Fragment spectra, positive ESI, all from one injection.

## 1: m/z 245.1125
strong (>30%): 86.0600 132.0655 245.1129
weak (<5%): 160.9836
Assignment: Ion C10H17N2O5+, likely [M+H]+ of C10H16N2O5; structure open. Likely class: Carboxylic acids and derivatives. RT = 1.9 min.
Ranked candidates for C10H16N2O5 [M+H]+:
  0.32 HPHP dipeptide, O=C(O)C1CC(O)CN1C(=O)C1CC(O)CN1
  0.07 O=C(OC(=O)C1CC(O)CN1)C1CC(O)CN1
  0.07 O=C(OC1CCNC1C(=O)O)C1NCCC1O
  0.06 O=C(OC1CCNC1C(=O)O)C1CC(O)CN1
  0.48 something else
Peaks:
  245.1129: precursor
  132.0655: C5H10NO3+
  86.0600: C4H8NO+

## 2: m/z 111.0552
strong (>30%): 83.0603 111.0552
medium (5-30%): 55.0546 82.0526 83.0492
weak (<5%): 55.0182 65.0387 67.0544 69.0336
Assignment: Composition C5H7N2O+; not identified further. Likely class: Azoles. May be an in-source fragment. RT = 1.9 min.
Peaks:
  111.0552: precursor
  83.0603: C4H7N2+
  69.0336: C4H5O+
  55.0546: C4H7+
  55.0182: C3H3O+

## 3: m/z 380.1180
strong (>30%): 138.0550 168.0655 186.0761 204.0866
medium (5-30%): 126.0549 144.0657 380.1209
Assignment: Composition C14H22NO11+; not identified further. Likely class: Organooxygen compounds. RT = 1.9 min.
Peaks:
  380.1209: precursor
  204.0866: C8H14NO5+
  186.0761: C8H12NO4+
  168.0655: C8H10NO3+
  144.0657: C6H10NO3+
  138.0550: C7H8NO2+
  126.0549: C6H8NO2+

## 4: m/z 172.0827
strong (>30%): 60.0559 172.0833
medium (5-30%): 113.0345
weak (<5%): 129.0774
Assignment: Ion C5H10N5O2+, likely [M+H]+ of C5H9N5O2; structure open. RT = 2.0 min.
Peaks:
  172.0833: precursor
  129.0774: C4H9N4O+
  113.0345: C4H5N2O2+

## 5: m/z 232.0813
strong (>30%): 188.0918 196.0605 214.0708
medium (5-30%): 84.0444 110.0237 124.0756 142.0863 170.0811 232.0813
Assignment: Composition C9H14NO6+; not identified further. Likely class: Carboxylic acids and derivatives. RT = 2.0 min.
Peaks:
  232.0813: precursor
  214.0708: C9H12NO5+
  196.0605: C9H10NO4+
  188.0918: C8H14NO4+
  170.0811: C8H12NO3+
  142.0863: C7H12NO2+
  124.0756: C7H10NO+
  110.0237: C5H4NO2+
  84.0444: C4H6NO+

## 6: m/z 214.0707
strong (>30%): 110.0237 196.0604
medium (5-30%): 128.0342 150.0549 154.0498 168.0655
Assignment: Composition C9H12NO5+; not identified further. May be an in-source fragment of scan 5. RT = 2.0 min.
Peaks:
  196.0604: C9H10NO4+
  168.0655: C8H10NO3+
  154.0498: C7H8NO3+
  150.0549: C8H8NO2+
  128.0342: C5H6NO3+
  110.0237: C5H4NO2+

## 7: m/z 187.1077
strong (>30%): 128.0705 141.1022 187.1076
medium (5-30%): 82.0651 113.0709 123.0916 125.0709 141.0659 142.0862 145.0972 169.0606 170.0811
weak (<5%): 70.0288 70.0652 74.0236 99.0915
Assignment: Composition C8H15N2O3+; not identified further. Likely class: Carboxylic acids and derivatives. RT = 2.0 min.
Peaks:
  187.1076: precursor
  170.0811: C8H12NO3+
  145.0972: C6H13N2O2+
  142.0862: C7H12NO2+
  141.1022: C7H13N2O+
  141.0659: C6H9N2O2+
  128.0705: C6H10NO2+
  125.0709: C6H9N2O+
  123.0916: C7H11N2+
  113.0709: C5H9N2O+
  99.0915: C5H11N2+
  82.0651: C5H8N+
  74.0236: C2H4NO2+
  70.0652: C4H8N+
  70.0288: C3H4NO+

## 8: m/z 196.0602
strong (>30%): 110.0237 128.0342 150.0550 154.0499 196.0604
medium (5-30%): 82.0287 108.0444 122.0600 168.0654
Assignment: Composition C9H10NO4+; not identified further. May be an in-source fragment. Co-elutes with scan 5, which gives this ion as a fragment: possibly formed in the source. RT = 2.0 min.
Peaks:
  196.0604: precursor
  168.0654: C8H10NO3+
  154.0499: C7H8NO3+
  150.0550: C8H8NO2+
  128.0342: C5H6NO3+
  122.0600: C7H8NO+
  110.0237: C5H4NO2+
  108.0444: C6H6NO+
  82.0287: C4H4NO+

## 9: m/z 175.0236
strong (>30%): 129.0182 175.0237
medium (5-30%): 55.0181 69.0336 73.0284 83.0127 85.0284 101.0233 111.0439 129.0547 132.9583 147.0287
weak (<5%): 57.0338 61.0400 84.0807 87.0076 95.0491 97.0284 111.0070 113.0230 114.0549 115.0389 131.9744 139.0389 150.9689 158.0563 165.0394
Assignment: Composition C6H7O6+; not identified further. RT = 2.0 min.
Peaks:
  175.0237: precursor
  147.0287: C5H7O5+
  129.0182: C5H5O4+
  113.0230: C5H5O3+
  111.0070: C5H3O3+
  101.0233: C4H5O3+
  97.0284: C5H5O2+
  87.0076: C3H3O3+
  85.0284: C4H5O2+
  83.0127: C4H3O2+
  73.0284: C3H5O2+
  69.0336: C4H5O+
  57.0338: C3H5O+
  55.0181: C3H3O+

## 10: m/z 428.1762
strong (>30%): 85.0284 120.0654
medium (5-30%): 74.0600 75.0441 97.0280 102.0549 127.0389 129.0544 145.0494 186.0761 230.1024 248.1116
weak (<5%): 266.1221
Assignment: Composition C16H30NO12+; not identified further. Likely class: Organooxygen compounds. RT = 2.0 min.
Peaks:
  230.1024: C10H16NO5+
  186.0761: C8H12NO4+
  145.0494: C6H9O4+
  129.0544: C6H9O3+
  127.0389: C6H7O3+
  120.0654: C4H10NO3+
  102.0549: C4H8NO2+
  97.0280: C5H5O2+
  85.0284: C4H5O2+
  75.0441: C3H7O2+
  74.0600: C3H8NO+

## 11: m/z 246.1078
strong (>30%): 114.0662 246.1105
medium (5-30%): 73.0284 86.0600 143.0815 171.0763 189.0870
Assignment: Ion C9H16N3O5+, likely [M+H]+ of C9H15N3O5; structure open. RT = 2.0 min.
Ranked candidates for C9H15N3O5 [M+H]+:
  0.17 NC1=NC(=O)N(C2OC(CO)C(O)C2O)CC1
  0.83 something else
Peaks:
  246.1105: precursor
  189.0870: C7H13N2O4+
  171.0763: C7H11N2O3+
  143.0815: C6H11N2O2+
  114.0662: C4H8N3O+
  86.0600: C4H8NO+
  73.0284: C3H5O2+

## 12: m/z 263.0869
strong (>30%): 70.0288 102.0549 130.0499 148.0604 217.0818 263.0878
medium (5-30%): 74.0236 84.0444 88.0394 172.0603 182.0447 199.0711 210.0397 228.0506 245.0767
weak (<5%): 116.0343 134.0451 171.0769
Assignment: Ion C9H15N2O7+, likely [M+H]+ of C9H14N2O7; structure open. RT = 2.0 min.
Ranked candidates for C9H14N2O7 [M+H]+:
  0.28 beta-Asp-Glu, NC(CC(=O)NC(CCC(=O)O)C(=O)O)C(=O)O
  0.04 Asp-Glu, NC(CC(=O)O)C(=O)NC(CCC(=O)O)C(=O)O
  0.68 something else
Peaks:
  263.0878: precursor
  245.0767: C9H13N2O6+
  228.0506: C9H10NO6+
  217.0818: C8H13N2O5+
  210.0397: C9H8NO5+
  199.0711: C8H11N2O4+
  182.0447: C8H8NO4+
  172.0603: C7H10NO4+
  171.0769: C7H11N2O3+
  148.0604: C5H10NO4+
  134.0451: C4H8NO4+
  130.0499: C5H8NO3+
  116.0343: C4H6NO3+
  102.0549: C4H8NO2+
  88.0394: C3H6NO2+
  84.0444: C4H6NO+
  74.0236: C2H4NO2+
  70.0288: C3H4NO+

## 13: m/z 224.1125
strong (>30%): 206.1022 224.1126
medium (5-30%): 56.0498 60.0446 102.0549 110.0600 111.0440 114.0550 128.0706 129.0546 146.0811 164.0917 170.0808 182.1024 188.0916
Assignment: Ion C8H18NO6+, likely [M+H]+ of C8H17NO6; structure open. Likely class: Organooxygen compounds. RT = 2.0 min.
Ranked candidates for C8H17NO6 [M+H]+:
  0.45 N-(1,3,4,5,6-pentahydroxyhexan-2-yl)acetamide, CC(=O)NC(CO)C(O)C(O)C(O)CO
  0.10 N-[(2S,3R,4R,5R)-2,3,4,5,6-pentahydroxyhexyl]acetamide, CC(=O)NCC(O)C(O)C(O)C(O)CO
  0.04 CC(=O)NC(CO)C(O)C(CO)OCO
  0.41 something else
Peaks:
  224.1126: precursor
  206.1022: C8H16NO5+
  188.0916: C8H14NO4+
  182.1024: C6H16NO5+
  170.0808: C8H12NO3+
  164.0917: C6H14NO4+
  146.0811: C6H12NO3+
  129.0546: C6H9O3+
  128.0706: C6H10NO2+
  114.0550: C5H8NO2+
  111.0440: C6H7O2+
  110.0600: C6H8NO+
  102.0549: C4H8NO2+
  60.0446: C2H6NO+
  56.0498: C3H6N+

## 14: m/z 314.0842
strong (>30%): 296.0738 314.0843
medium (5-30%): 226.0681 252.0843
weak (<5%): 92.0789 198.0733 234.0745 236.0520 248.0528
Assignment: Composition C11H17NNaO8+; not identified further. RT = 2.1 min.
Peaks:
  314.0843: precursor
  296.0738: C11H15NNaO7+
  252.0843: C10H15NNaO5+
  236.0520: C9H11NNaO5+
  234.0745: C10H13NNaO4+
  226.0681: C8H13NNaO5+
  198.0733: C7H13NNaO4+

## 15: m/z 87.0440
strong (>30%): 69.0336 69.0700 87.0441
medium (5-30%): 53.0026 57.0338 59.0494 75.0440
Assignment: Ion C4H7O2+, likely [M+H]+ of C4H6O2; structure open. RT = 2.1 min.
Ranked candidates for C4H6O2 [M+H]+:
  0.05 1,4-Butynediol, OCC#CCO
  0.03 O=C1CCOC1
  0.03 CC(=O)C(C)=O
  0.89 something else
Peaks:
  87.0441: precursor
  69.0336: C4H5O+
  59.0494: C3H7O+
  57.0338: C3H5O+
  53.0026: C3HO+

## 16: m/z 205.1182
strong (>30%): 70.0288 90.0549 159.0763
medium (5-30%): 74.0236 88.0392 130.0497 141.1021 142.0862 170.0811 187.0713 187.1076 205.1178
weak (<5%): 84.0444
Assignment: Ion C8H17N2O4+, likely [M+H]+ of C8H16N2O4; structure open. RT = 2.1 min.
Peaks:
  205.1178: precursor
  187.1076: C8H15N2O3+
  170.0811: C8H12NO3+
  159.0763: C6H11N2O3+
  142.0862: C7H12NO2+
  141.1021: C7H13N2O+
  130.0497: C5H8NO3+
  90.0549: C3H8NO2+
  88.0392: C3H6NO2+
  84.0444: C4H6NO+
  74.0236: C2H4NO2+
  70.0288: C3H4NO+

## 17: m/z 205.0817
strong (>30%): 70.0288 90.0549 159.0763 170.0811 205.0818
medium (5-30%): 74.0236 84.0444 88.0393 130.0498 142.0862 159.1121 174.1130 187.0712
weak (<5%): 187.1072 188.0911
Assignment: Ion C7H13N2O5+, likely [M+H]+ of C7H12N2O5; structure open. RT = 2.1 min.
Ranked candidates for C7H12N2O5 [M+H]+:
  0.35 beta-aspartyl-alanine, CC(NC(=O)CC(N)C(=O)O)C(=O)O
  0.07 aspartylalanine, CC(NC(=O)C(N)CC(=O)O)C(=O)O
  0.58 something else
Peaks:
  205.0818: precursor
  187.0712: C7H11N2O4+
  159.0763: C6H11N2O3+
  130.0498: C5H8NO3+
  90.0549: C3H8NO2+
  88.0393: C3H6NO2+
  84.0444: C4H6NO+
  74.0236: C2H4NO2+
  70.0288: C3H4NO+

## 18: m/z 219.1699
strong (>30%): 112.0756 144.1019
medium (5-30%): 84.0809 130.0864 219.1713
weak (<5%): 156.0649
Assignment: Composition C10H23N2O3+; not identified further. RT = 2.1 min.
Peaks:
  219.1713: precursor
  144.1019: C7H14NO2+
  130.0864: C6H12NO2+
  112.0756: C6H10NO+
  84.0809: C5H10N+

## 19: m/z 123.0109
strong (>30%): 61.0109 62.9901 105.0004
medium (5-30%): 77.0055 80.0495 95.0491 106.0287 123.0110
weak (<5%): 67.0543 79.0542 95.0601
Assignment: Ion C3H7O3S+, likely [M+H]+ of C3H6O3S; structure open. RT = 2.1 min.
Peaks:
  123.0110: precursor
  105.0004: C3H5O2S+
  77.0055: C2H5OS+
  62.9901: CH3OS+
  61.0109: C2H5S+

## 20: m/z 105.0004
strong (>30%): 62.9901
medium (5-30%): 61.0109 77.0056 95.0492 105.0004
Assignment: Composition C3H5O2S+; not identified further. RT = 2.1 min.
Peaks:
  105.0004: precursor
  77.0056: C2H5OS+
  62.9901: CH3OS+
  61.0109: C2H5S+

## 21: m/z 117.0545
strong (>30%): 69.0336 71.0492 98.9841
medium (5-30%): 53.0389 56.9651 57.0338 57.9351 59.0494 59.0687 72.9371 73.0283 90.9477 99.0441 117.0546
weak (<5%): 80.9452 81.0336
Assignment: Composition C5H9O3+; not identified further. RT = 2.1 min.
Peaks:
  117.0546: precursor
  99.0441: C5H7O2+
  81.0336: C5H5O+
  73.0283: C3H5O2+
  71.0492: C4H7O+
  69.0336: C4H5O+
  59.0494: C3H7O+
  57.0338: C3H5O+
  53.0389: C4H5+

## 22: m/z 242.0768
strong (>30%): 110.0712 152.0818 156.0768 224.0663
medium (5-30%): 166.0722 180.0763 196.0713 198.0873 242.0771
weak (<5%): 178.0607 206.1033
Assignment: Ion C9H12N3O5+, likely [M+H]+ of C9H11N3O5; structure open. Likely class: Carboxylic acids and derivatives. RT = 2.1 min.
Ranked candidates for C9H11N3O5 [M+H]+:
  0.22 O=C(O)CC(=O)NC(Cc1cnc[nH]1)C(=O)O (in silico)
  0.78 something else
Peaks:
  242.0771: precursor
  224.0663: C9H10N3O4+
  198.0873: C8H12N3O3+
  196.0713: C8H10N3O3+
  180.0763: C8H10N3O2+
  178.0607: C8H8N3O2+
  156.0768: C6H10N3O2+
  152.0818: C7H10N3O+
  110.0712: C5H8N3+

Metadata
Sample origin: Homo sapiens
Material: urine
Treatment: nonsmokers
Method: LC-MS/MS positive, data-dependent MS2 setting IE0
Dataset: Metabolomic Profiling of Biological Reference Materials using a Multi-Platform High Resolution Mass Spectrometric Approach
